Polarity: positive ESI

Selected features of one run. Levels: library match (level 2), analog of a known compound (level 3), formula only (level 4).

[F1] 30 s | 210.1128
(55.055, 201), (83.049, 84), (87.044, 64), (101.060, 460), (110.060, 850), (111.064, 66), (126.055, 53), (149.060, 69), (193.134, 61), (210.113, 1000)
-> Ion formula C11H16NO3+; adduct and structure open.
Peak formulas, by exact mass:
- 210.113: C11H16NO3+ (precursor)
- 149.060: C9H9O2+
- 126.055: C6H8NO2+
- 110.060: C6H8NO+
- 101.060: C5H9O2+
- 87.044: C4H7O2+
- 83.049: C5H7O+
- 55.055: C4H7+

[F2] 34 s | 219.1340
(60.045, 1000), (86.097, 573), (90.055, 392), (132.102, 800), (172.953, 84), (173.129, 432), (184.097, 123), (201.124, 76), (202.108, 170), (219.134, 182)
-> Tentative: Serylleucine (C9H18N2O4, [M+H]+), CC(C)CC(NC(=O)C(N)CO)C(=O)O, or a close isomer. Compound class: Organic acids and derivatives > Carboxylic acids and derivatives.
Peak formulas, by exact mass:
- 219.134: C9H19N2O4+ (precursor)
- 202.108: C9H16NO4+
- 201.124: C9H17N2O3+
- 184.097: C9H14NO3+
- 173.129: C8H17N2O2+
- 132.102: C6H14NO2+
- 90.055: C3H8NO2+
- 86.097: C5H12N+
- 60.045: C2H6NO+

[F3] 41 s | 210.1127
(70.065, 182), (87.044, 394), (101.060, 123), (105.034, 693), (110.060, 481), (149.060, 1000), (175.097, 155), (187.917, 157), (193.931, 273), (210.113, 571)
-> Ion formula C11H16NO3+; adduct and structure open.
Peak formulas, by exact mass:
- 210.113: C11H16NO3+ (precursor)
- 149.060: C9H9O2+
- 110.060: C6H8NO+
- 105.034: C7H5O+
- 101.060: C5H9O2+
- 87.044: C4H7O2+
- 70.065: C4H8N+

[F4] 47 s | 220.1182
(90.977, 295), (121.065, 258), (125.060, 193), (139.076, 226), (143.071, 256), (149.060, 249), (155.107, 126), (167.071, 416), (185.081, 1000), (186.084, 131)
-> C9H18NO5+; most likely C9H14O5 as [M+NH4]+. No structure assigned.
Peak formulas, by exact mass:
- 185.081: C9H13O4+
- 167.071: C9H11O3+
- 149.060: C9H9O2+
- 143.071: C7H11O3+
- 139.076: C8H11O2+
- 125.060: C7H9O2+
- 121.065: C8H9O+
Ranked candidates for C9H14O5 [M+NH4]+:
- 3-hydroxy-4-(6-oxooxan-2-yl)butanoic acid, O=C(O)CC(O)CC1CCCC(=O)O1 (0.04)
- 4-oxononanedioic acid, O=C(O)CCCCC(=O)CCC(=O)O (0.04)
- O=C(O)CCC1CCC(CC(=O)O)O1 (in silico) (0.03)
- other (0.89)

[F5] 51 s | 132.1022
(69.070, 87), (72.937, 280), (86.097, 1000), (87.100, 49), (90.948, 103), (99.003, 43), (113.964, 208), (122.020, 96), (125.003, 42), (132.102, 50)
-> C6H14NO2+; most likely C6H13NO2 as [M+H]+. No structure assigned. Likely class: Carboxylic acids and derivatives.
Peak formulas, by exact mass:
- 132.102: C6H14NO2+ (precursor)
- 86.097: C5H12N+
- 69.070: C5H9+
Ranked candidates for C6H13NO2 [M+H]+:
- Leucine, CC(C)CC(N)C(=O)O (0.23)
- Isoleucine, CCC(C)C(N)C(=O)O (0.12)
- Norleucine, CCCCC(N)C(=O)O (0.05)
- other (0.60)

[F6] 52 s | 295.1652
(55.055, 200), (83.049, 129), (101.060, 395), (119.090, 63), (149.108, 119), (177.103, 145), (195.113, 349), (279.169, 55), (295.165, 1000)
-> Ion formula C15H23N2O4+; adduct and structure open.
Peak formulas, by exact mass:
- 295.165: C15H23N2O4+ (precursor)
- 195.113: C10H15N2O2+
- 177.103: C10H13N2O+
- 149.108: C9H13N2+
- 101.060: C5H9O2+
- 83.049: C5H7O+
- 55.055: C4H7+

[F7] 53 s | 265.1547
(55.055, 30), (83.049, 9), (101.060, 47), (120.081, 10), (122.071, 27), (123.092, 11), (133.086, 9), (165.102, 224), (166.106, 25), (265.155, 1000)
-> Ion formula C14H21N2O3+; adduct and structure open.
Peak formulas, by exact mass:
- 265.155: C14H21N2O3+ (precursor)
- 165.102: C9H13N2O+
- 123.092: C7H11N2+
- 120.081: C8H10N+
- 101.060: C5H9O2+
- 83.049: C5H7O+
- 55.055: C4H7+

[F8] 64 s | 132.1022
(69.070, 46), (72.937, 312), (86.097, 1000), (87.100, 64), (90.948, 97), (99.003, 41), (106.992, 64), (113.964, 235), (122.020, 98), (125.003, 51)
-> C6H14NO2+; most likely C6H13NO2 as [M+H]+. No structure assigned. Likely class: Carboxylic acids and derivatives.
Peak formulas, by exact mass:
- 86.097: C5H12N+
- 69.070: C5H9+
Ranked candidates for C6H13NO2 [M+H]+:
- Leucine, CC(C)CC(N)C(=O)O (0.23)
- Isoleucine, CCC(C)C(N)C(=O)O (0.12)
- Norleucine, CCCCC(N)C(=O)O (0.05)
- other (0.60)

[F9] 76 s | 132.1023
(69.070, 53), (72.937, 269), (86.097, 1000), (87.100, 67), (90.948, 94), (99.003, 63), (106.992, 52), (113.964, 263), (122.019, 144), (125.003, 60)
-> C6H14NO2+; most likely C6H13NO2 as [M+H]+. No structure assigned. Likely class: Carboxylic acids and derivatives.
Peak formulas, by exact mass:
- 86.097: C5H12N+
- 69.070: C5H9+
Ranked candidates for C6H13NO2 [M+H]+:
- Leucine, CC(C)CC(N)C(=O)O (0.23)
- Isoleucine, CCC(C)C(N)C(=O)O (0.12)
- Norleucine, CCCCC(N)C(=O)O (0.05)
- other (0.60)

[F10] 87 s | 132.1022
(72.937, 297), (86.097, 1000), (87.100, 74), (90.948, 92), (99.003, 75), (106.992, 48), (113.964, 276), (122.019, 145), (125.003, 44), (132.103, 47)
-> C6H14NO2+; most likely C6H13NO2 as [M+H]+. No structure assigned. Likely class: Carboxylic acids and derivatives.
Peak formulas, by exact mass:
- 132.103: C6H14NO2+ (precursor)
- 86.097: C5H12N+
Ranked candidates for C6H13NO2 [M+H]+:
- Leucine, CC(C)CC(N)C(=O)O (0.23)
- Isoleucine, CCC(C)C(N)C(=O)O (0.12)
- Norleucine, CCCCC(N)C(=O)O (0.05)
- other (0.60)

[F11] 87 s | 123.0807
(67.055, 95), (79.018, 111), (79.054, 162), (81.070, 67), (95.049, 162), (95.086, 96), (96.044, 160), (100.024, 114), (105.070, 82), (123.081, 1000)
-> C8H11O+; most likely C8H10O as [M+H]+. No structure assigned.
Peak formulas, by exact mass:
- 123.081: C8H11O+ (precursor)
- 105.070: C8H9+
- 95.086: C7H11+
- 95.049: C6H7O+
- 81.070: C6H9+
- 79.054: C6H7+
- 79.018: C5H3O+
- 67.055: C5H7+

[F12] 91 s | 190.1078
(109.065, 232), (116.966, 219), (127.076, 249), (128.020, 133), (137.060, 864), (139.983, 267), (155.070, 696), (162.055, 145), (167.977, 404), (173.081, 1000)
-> C8H16NO4+; most likely C8H12O4 as [M+NH4]+. No structure assigned.
Peak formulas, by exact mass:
- 173.081: C8H13O4+
- 155.070: C8H11O3+
- 137.060: C8H9O2+
- 127.076: C7H11O2+
- 109.065: C7H9O+

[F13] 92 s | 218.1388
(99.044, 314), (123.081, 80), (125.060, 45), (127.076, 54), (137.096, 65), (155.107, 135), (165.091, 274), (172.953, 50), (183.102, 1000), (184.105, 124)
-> C10H20NO4+; most likely C10H16O4 as [M+NH4]+. No structure assigned.
Peak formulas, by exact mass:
- 183.102: C10H15O3+
- 165.091: C10H13O2+
- 155.107: C9H15O2+
- 137.096: C9H13O+
- 127.076: C7H11O2+
- 125.060: C7H9O2+
- 123.081: C8H11O+
- 99.044: C5H7O2+
Ranked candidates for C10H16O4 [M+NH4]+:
- 6,9-dioxo-decanoic acid, CC(=O)CCC(=O)CCCCC(=O)O (0.18)
- other (0.82)

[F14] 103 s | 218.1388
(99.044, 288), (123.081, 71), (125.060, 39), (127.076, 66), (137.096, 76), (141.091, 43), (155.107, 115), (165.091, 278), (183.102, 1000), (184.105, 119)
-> C10H20NO4+; most likely C10H16O4 as [M+NH4]+. No structure assigned.
Peak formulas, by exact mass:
- 183.102: C10H15O3+
- 165.091: C10H13O2+
- 155.107: C9H15O2+
- 141.091: C8H13O2+
- 137.096: C9H13O+
- 127.076: C7H11O2+
- 123.081: C8H11O+
- 99.044: C5H7O2+
Ranked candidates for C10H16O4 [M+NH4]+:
- 6,9-dioxo-decanoic acid, CC(=O)CCC(=O)CCCCC(=O)O (0.18)
- other (0.82)

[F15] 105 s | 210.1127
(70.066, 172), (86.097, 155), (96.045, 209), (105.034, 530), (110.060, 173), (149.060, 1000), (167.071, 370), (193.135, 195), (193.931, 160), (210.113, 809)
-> Ion formula C11H16NO3+; adduct and structure open.
Peak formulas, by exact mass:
- 210.113: C11H16NO3+ (precursor)
- 167.071: C9H11O3+
- 149.060: C9H9O2+
- 110.060: C6H8NO+
- 105.034: C7H5O+
- 96.045: C5H6NO+
- 86.097: C5H12N+
- 70.066: C4H8N+

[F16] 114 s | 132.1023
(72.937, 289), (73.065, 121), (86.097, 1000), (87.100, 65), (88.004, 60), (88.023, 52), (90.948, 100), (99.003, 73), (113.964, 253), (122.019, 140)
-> C6H14NO2+; most likely C6H13NO2 as [M+H]+. No structure assigned. Likely class: Carboxylic acids and derivatives.
Peak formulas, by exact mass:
- 86.097: C5H12N+
- 73.065: C4H9O+
Ranked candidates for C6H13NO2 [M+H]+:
- Leucine, CC(C)CC(N)C(=O)O (0.22)
- Isoleucine, CCC(C)C(N)C(=O)O (0.12)
- Norleucine, CCCCC(N)C(=O)O (0.05)
- other (0.61)

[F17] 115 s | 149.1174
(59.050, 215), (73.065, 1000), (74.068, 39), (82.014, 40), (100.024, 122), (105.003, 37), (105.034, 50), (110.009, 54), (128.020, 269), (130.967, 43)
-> C7H17O3+; most likely C7H16O3 as [M+H]+. No structure assigned. Likely class: Organooxygen compounds.
Peak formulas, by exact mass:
- 73.065: C4H9O+
- 59.050: C3H7O+

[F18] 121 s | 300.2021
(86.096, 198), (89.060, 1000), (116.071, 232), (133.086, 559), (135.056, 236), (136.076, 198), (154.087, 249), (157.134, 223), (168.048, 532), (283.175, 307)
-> Ion formula C12H30NO7+; adduct and structure open. Likely class: Organooxygen compounds.
Peak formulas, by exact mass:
- 283.175: C12H27O7+
- 154.087: C8H12NO2+
- 133.086: C6H13O3+
- 89.060: C4H9O2+

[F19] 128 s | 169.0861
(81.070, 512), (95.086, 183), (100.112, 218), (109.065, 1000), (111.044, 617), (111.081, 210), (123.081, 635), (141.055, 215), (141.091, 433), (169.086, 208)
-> Formula C9H12O3 ([M+H]+), rings plus double bonds: 4. No structure assigned.
Peak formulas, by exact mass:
- 169.086: C9H13O3+ (precursor)
- 141.091: C8H13O2+
- 141.055: C7H9O3+
- 123.081: C8H11O+
- 111.081: C7H11O+
- 111.044: C6H7O2+
- 109.065: C7H9O+
- 95.086: C7H11+
- 81.070: C6H9+

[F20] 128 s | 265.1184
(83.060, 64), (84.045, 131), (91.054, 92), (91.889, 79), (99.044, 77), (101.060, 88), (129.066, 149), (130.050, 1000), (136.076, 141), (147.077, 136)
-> [M+H]+ of C13H16N2O4. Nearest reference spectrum Phenylacetylglutamine, NC(=O)CCC(NC(=O)Cc1ccccc1)C(=O)O; the fit is partial, so an isomer is as likely. Belongs to Organic acids and derivatives / Carboxylic acids and derivatives.
Peak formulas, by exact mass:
- 147.077: C5H11N2O3+
- 136.076: C8H10NO+
- 130.050: C5H8NO3+
- 129.066: C5H9N2O2+
- 91.054: C7H7+
- 84.045: C4H6NO+
- 83.060: C4H7N2+

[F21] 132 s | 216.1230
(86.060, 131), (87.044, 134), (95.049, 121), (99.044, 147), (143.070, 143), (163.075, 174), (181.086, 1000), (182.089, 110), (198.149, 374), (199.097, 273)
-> C10H18NO4+; most likely C10H14O4 as [M+NH4]+. No structure assigned.
Peak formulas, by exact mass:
- 199.097: C10H15O4+
- 181.086: C10H13O3+
- 163.075: C10H11O2+
- 143.070: C7H11O3+
- 99.044: C5H7O2+
- 95.049: C6H7O+
- 87.044: C4H7O2+
Ranked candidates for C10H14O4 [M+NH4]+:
- 1-(2-methyl-5-oxooxolan-2-yl)pentane-1,4-dione, CC(=O)CCC(=O)C1(C)CCC(=O)O1 (0.15)
- 5-methyl-5-[(5-oxooxolan-2-yl)methyl]oxolan-2-one, CC1(CC2CCC(=O)O2)CCC(=O)O1 (0.03)
- other (0.82)

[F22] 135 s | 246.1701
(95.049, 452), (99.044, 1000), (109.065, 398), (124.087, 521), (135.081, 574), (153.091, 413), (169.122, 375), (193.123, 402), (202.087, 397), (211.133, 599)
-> C12H24NO4+; most likely C12H20O4 as [M+NH4]+. No structure assigned.
Peak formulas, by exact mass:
- 211.133: C12H19O3+
- 193.123: C12H17O2+
- 169.122: C10H17O2+
- 153.091: C9H13O2+
- 135.081: C9H11O+
- 109.065: C7H9O+
- 99.044: C5H7O2+
- 95.049: C6H7O+

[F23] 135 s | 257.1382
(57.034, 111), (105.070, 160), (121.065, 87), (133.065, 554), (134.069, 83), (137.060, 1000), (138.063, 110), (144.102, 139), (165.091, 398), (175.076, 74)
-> C13H21O5+; most likely C13H20O5 as [M+H]+. No structure assigned.
Peak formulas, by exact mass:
- 175.076: C11H11O2+
- 165.091: C10H13O2+
- 137.060: C8H9O2+
- 133.065: C9H9O+
- 121.065: C8H9O+
- 105.070: C8H9+
- 57.034: C3H5O+
Ranked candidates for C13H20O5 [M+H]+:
- 2-[4-(3-Hydroxypropyl)-2-methoxyphenoxy]-1,3-propanediol, COc1cc(CCCO)ccc1OC(CO)CO (0.17)
- other (0.83)

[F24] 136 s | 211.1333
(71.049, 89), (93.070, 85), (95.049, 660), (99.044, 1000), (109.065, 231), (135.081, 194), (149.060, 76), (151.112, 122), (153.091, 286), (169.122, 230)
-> Ion formula C12H19O3+; adduct and structure open.
Peak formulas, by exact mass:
- 169.122: C10H17O2+
- 153.091: C9H13O2+
- 151.112: C10H15O+
- 149.060: C9H9O2+
- 135.081: C9H11O+
- 109.065: C7H9O+
- 99.044: C5H7O2+
- 95.049: C6H7O+
- 93.070: C7H9+
- 71.049: C4H7O+

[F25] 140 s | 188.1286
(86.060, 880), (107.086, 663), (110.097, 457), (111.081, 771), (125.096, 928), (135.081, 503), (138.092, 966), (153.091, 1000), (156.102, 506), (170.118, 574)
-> Ion formula C9H18NO3+; adduct and structure open.
Peak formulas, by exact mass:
- 170.118: C9H16NO2+
- 156.102: C8H14NO2+
- 153.091: C9H13O2+
- 138.092: C8H12NO+
- 135.081: C9H11O+
- 125.096: C8H13O+
- 111.081: C7H11O+
- 110.097: C7H12N+
- 107.086: C8H11+
- 86.060: C4H8NO+

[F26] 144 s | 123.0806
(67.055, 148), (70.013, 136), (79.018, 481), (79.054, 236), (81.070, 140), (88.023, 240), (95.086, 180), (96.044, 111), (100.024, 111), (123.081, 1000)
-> C8H11O+; most likely C8H10O as [M+H]+. No structure assigned.
Peak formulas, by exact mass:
- 123.081: C8H11O+ (precursor)
- 95.086: C7H11+
- 81.070: C6H9+
- 79.054: C6H7+
- 79.018: C5H3O+
- 67.055: C5H7+

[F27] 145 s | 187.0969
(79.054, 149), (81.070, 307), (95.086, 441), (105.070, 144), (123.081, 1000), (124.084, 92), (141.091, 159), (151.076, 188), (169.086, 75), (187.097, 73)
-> Ion formula C9H15O4+; adduct and structure open.
Peak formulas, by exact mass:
- 187.097: C9H15O4+ (precursor)
- 169.086: C9H13O3+
- 151.076: C9H11O2+
- 141.091: C8H13O2+
- 123.081: C8H11O+
- 105.070: C8H9+
- 95.086: C7H11+
- 81.070: C6H9+
- 79.054: C6H7+

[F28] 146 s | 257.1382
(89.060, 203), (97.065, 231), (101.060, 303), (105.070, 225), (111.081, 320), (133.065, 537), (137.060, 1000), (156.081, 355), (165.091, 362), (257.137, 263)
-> Tentative composition C13H21O5+.
Peak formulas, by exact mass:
- 257.137: C13H21O5+ (precursor)
- 165.091: C10H13O2+
- 137.060: C8H9O2+
- 133.065: C9H9O+
- 111.081: C7H11O+
- 105.070: C8H9+
- 101.060: C5H9O2+
- 97.065: C6H9O+
- 89.060: C4H9O2+

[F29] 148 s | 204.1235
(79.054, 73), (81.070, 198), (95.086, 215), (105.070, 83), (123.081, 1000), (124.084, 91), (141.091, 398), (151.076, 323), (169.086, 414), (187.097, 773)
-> Ion formula C9H18NO4+; adduct and structure open.
Peak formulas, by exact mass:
- 187.097: C9H15O4+
- 169.086: C9H13O3+
- 151.076: C9H11O2+
- 141.091: C8H13O2+
- 123.081: C8H11O+
- 105.070: C8H9+
- 95.086: C7H11+
- 81.070: C6H9+
- 79.054: C6H7+

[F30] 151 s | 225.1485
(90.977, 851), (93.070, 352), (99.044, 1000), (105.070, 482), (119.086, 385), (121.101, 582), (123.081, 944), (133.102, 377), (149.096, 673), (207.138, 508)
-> Ion formula C13H21O3+; adduct and structure open.
Peak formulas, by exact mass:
- 207.138: C13H19O2+
- 149.096: C10H13O+
- 133.102: C10H13+
- 123.081: C8H11O+
- 121.101: C9H13+
- 119.086: C9H11+
- 105.070: C8H9+
- 99.044: C5H7O2+
- 93.070: C7H9+

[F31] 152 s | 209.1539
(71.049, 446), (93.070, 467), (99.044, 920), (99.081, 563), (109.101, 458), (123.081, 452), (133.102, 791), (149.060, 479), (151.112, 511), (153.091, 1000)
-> Level 4: C13H21O2+.
Peak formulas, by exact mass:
- 153.091: C9H13O2+
- 151.112: C10H15O+
- 133.102: C10H13+
- 123.081: C8H11O+
- 109.101: C8H13+
- 99.081: C6H11O+
- 99.044: C5H7O2+
- 93.070: C7H9+
- 71.049: C4H7O+

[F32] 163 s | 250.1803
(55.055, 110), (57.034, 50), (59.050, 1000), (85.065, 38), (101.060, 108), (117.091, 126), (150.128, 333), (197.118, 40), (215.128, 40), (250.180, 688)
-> Ion formula C15H24NO2+; adduct and structure open.
Peak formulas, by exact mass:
- 250.180: C15H24NO2+ (precursor)
- 150.128: C10H16N+
- 117.091: C6H13O2+
- 101.060: C5H9O2+
- 59.050: C3H7O+
- 57.034: C3H5O+
- 55.055: C4H7+

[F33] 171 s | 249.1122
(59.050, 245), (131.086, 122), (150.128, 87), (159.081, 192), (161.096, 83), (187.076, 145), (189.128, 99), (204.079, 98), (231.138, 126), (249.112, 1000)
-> Ion formula C14H17O4+; adduct and structure open.
Peak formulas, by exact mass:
- 249.112: C14H17O4+ (precursor)
- 204.079: C12H12O3+•
- 187.076: C12H11O2+
- 161.096: C11H13O+
- 159.081: C11H11O+
- 131.086: C10H11+
- 59.050: C3H7O+

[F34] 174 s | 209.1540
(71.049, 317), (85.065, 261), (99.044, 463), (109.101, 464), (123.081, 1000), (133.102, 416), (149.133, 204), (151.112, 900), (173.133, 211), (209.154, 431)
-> Ion formula C13H21O2+; adduct and structure open.
Peak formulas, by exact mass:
- 209.154: C13H21O2+ (precursor)
- 173.133: C13H17+
- 151.112: C10H15O+
- 149.133: C11H17+
- 133.102: C10H13+
- 123.081: C8H11O+
- 109.101: C8H13+
- 99.044: C5H7O2+
- 85.065: C5H9O+
- 71.049: C4H7O+

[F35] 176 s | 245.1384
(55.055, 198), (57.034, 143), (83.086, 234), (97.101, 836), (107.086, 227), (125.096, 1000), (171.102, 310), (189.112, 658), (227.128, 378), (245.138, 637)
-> Ion formula C12H21O5+; adduct and structure open.
Peak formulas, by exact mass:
- 245.138: C12H21O5+ (precursor)
- 227.128: C12H19O4+
- 189.112: C9H17O4+
- 171.102: C9H15O3+
- 125.096: C8H13O+
- 107.086: C8H11+
- 97.101: C7H13+
- 83.086: C6H11+
- 57.034: C3H5O+
- 55.055: C4H7+

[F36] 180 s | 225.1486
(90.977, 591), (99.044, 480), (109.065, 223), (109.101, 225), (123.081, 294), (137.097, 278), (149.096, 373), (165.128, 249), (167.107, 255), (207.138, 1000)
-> C13H21O3+; most likely C13H20O3 as [M+H]+. No structure assigned.
Peak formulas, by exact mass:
- 207.138: C13H19O2+
- 167.107: C10H15O2+
- 165.128: C11H17O+
- 149.096: C10H13O+
- 137.097: C9H13O+
- 123.081: C8H11O+
- 109.101: C8H13+
- 109.065: C7H9O+
- 99.044: C5H7O2+

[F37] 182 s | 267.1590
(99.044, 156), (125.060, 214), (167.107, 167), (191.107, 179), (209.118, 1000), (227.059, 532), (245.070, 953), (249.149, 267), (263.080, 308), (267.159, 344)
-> Ion formula C15H23O4+; adduct and structure open.
Peak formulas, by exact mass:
- 267.159: C15H23O4+ (precursor)
- 249.149: C15H21O3+
- 209.118: C12H17O3+
- 191.107: C12H15O2+
- 167.107: C10H15O2+
- 125.060: C7H9O2+
- 99.044: C5H7O2+

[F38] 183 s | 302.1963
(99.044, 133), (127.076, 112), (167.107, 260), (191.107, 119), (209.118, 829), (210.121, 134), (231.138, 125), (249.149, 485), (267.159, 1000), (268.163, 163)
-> C15H28NO5+; most likely C15H24O5 as [M+NH4]+. No structure assigned.
Peak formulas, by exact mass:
- 267.159: C15H23O4+
- 249.149: C15H21O3+
- 231.138: C15H19O2+
- 209.118: C12H17O3+
- 191.107: C12H15O2+
- 167.107: C10H15O2+
- 127.076: C7H11O2+
- 99.044: C5H7O2+
